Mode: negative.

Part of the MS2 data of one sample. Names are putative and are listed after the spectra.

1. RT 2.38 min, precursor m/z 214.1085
high [over 33%]: 102.0561 [C4H8NO2-]
mid [8 to 33%]: 214.1083 [C10H16NO4- (precursor)]	202.0788	184.0978 [C9H14NO3- (loss of CH2O)]	146.0612 [C9H8NO- (loss of CH8O3)]
2. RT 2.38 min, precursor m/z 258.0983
high [over 33%]: 102.0561 [C4H8NO2-]
mid [8 to 33%]: 202.0788	184.0980 [C9H14NO3- (loss of C2H2O3)]
low [up to 8%]: 99.0451 [C5H7O2-]	84.0455 [C4H6NO-]	111.0454 [C6H7O2-]	203.0828	214.1076	258.0981 [C11H16NO6- (precursor)]	129.0561	196.0977	98.0614	128.0364
3. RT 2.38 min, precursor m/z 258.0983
high [over 33%]: 102.0561 [C4H8NO2-]
mid [8 to 33%]: 184.0978 [C9H14NO3- (loss of C2H2O3)]	202.0788
low [up to 8%]: 99.0452 [C5H7O2-]	84.0454 [C4H6NO-]	214.1086 [C10H16NO4- (loss of CO2)]	111.0451 [C6H7O2-]	98.0610	196.0978	258.0984 [C11H16NO6- (precursor)]	129.0556	109.0294
4. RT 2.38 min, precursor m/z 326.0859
high [over 33%]: 102.0561 [C4H8NO2-]	202.0788
mid [8 to 33%]: 258.0983 [C11H16NO6- (loss of CHNaO2)]	250.0697 [C10H13NNaO5- (loss of C2H4O3)]
5. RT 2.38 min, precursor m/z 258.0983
high [over 33%]: 102.0561 [C4H8NO2-]
mid [8 to 33%]: 202.0788	184.0978 [C9H14NO3- (loss of C2H2O3)]
low [up to 8%]: 214.1090 [C10H16NO4- (loss of CO2)]	99.0452 [C5H7O2-]	111.0452 [C6H7O2-]	84.0455 [C4H6NO-]	196.0977	258.0980 [C11H16NO6- (precursor)]	203.0826	98.0610	129.0555	128.0352
6. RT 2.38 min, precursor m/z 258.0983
high [over 33%]: 102.0562 [C4H8NO2-]
mid [8 to 33%]: 184.0979 [C9H14NO3- (loss of C2H2O3)]
low [up to 8%]: 99.0452 [C5H7O2-]	84.0455 [C4H6NO-]	214.1086 [C10H16NO4- (loss of CO2)]	202.0788	258.0983 [C11H16NO6- (precursor)]	111.0452	172.9914	129.0558	196.0980	98.0612
7. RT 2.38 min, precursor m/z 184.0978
high [over 33%]: 102.0562 [C4H8NO2- (loss of C5H6O)]	184.0979 [C9H14NO3- (precursor)]
low [up to 8%]: 98.0613
8. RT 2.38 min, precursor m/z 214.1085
high [over 33%]: 214.1084 [C10H16NO4- (precursor)]	102.0561 [C4H8NO2-]
mid [8 to 33%]: 184.0977 [C9H14NO3- (loss of CH2O)]	202.0788	196.0977 [C10H14NO3- (loss of H2O)]
low [up to 8%]: 111.0453 [C6H7O2-]	203.0827	98.0610	140.1083
9. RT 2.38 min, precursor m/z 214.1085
high [over 33%]: 102.0562 [C4H8NO2-]	214.1086 [C10H16NO4- (precursor)]
mid [8 to 33%]: 184.0979 [C9H14NO3- (loss of CH2O)]	196.0335	196.0978 [C10H14NO3- (loss of H2O)]
10. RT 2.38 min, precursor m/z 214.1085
high [over 33%]: 102.0561 [C4H8NO2-]	214.1085 [C10H16NO4- (precursor)]
mid [8 to 33%]: 184.0979 [C9H14NO3- (loss of CH2O)]	202.0788	146.0612 [C9H8NO- (loss of CH8O3)]	196.0977 [C10H14NO3- (loss of H2O)]
11. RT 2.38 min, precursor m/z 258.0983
high [over 33%]: 102.0561 [C4H8NO2-]	258.0983 [C11H16NO6- (precursor)]
mid [8 to 33%]: 202.0788	184.0979 [C9H14NO3- (loss of C2H2O3)]	214.1084 [C10H16NO4- (loss of CO2)]	196.0977 [C10H14NO3- (loss of CH2O3)]
low [up to 8%]: 111.0451 [C6H7O2-]	129.0558 [C6H9O3-]	203.0817	128.0356	99.0454	146.0454	84.0455	98.0611
12. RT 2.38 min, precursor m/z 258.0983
high [over 33%]: 102.0561 [C4H8NO2-]
mid [8 to 33%]: 258.0983 [C11H16NO6- (precursor)]	184.0978 [C9H14NO3- (loss of C2H2O3)]	214.1084 [C10H16NO4- (loss of CO2)]
low [up to 8%]: 202.0788	196.0978 [C10H14NO3- (loss of CH2O3)]	129.0557 [C6H9O3-]

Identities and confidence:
1 (214.1085): Ion C10H16NO4-, likely [M-H]- of C10H17NO4; structure open.
Candidates for C10H17NO4 [M-H]-, with the chance of each: Fuscoatramide, CC(=CC(=O)NCCCC(=O)O)CCO (0.17); none of these (0.83)
2 (258.0983): Ion C11H16NO6-, likely [M-H]- of C11H17NO6; structure open. Class: Carboxylic acids and derivatives.
Candidates for C11H17NO6 [M-H]-, with the chance of each: 2-[[2-(oxolan-2-yl)acetyl]amino]pentanedioic acid, O=C(O)CCC(NC(=O)CC1CCCO1)C(=O)O (0.13); CC(=CC(=O)NC(CCC(=O)O)C(=O)O)CCO (in silico) (0.09); 2-[(2-methyloxolane-2-carbonyl)amino]pentanedioic acid, CC1(C(=O)NC(CCC(=O)O)C(=O)O)CCCO1 (0.04); CC(=O)CCCC(=O)NC(CCC(=O)O)C(=O)O (in silico) (0.03); none of these (0.71)
3 (258.0983): The ion is C11H16NO6-.
4 (326.0859): The ion is C12H17NNaO8-. Another ion of the same compound would help confirm this.
5 (258.0983): Ion C11H16NO6-, likely [M-H]- of C11H17NO6; structure open.
Candidates for C11H17NO6 [M-H]-, with the chance of each: 2-[[2-(oxolan-2-yl)acetyl]amino]pentanedioic acid, O=C(O)CCC(NC(=O)CC1CCCO1)C(=O)O (0.13); CC(=CC(=O)NC(CCC(=O)O)C(=O)O)CCO (in silico) (0.09); 2-[(2-methyloxolane-2-carbonyl)amino]pentanedioic acid, CC1(C(=O)NC(CCC(=O)O)C(=O)O)CCCO1 (0.04); CC(=O)CCCC(=O)NC(CCC(=O)O)C(=O)O (in silico) (0.03); none of these (0.71)
6 (258.0983): The ion is C11H16NO6-.
7 (184.0978): Ion C9H14NO3-, likely [M-H]- of C9H15NO3; structure open.
8 (214.1085): The ion is C10H16NO4-.
9 (214.1085): Ion C10H16NO4-, likely [M-H]- of C10H17NO4; structure open.
Candidates for C10H17NO4 [M-H]-, with the chance of each: Fuscoatramide, CC(=CC(=O)NCCCC(=O)O)CCO (0.17); none of these (0.83)
10 (214.1085): The ion is C10H16NO4-.
11 (258.0983): The ion is C11H16NO6-. Class: Carboxylic acids and derivatives.
12 (258.0983): The ion is C11H16NO6-.
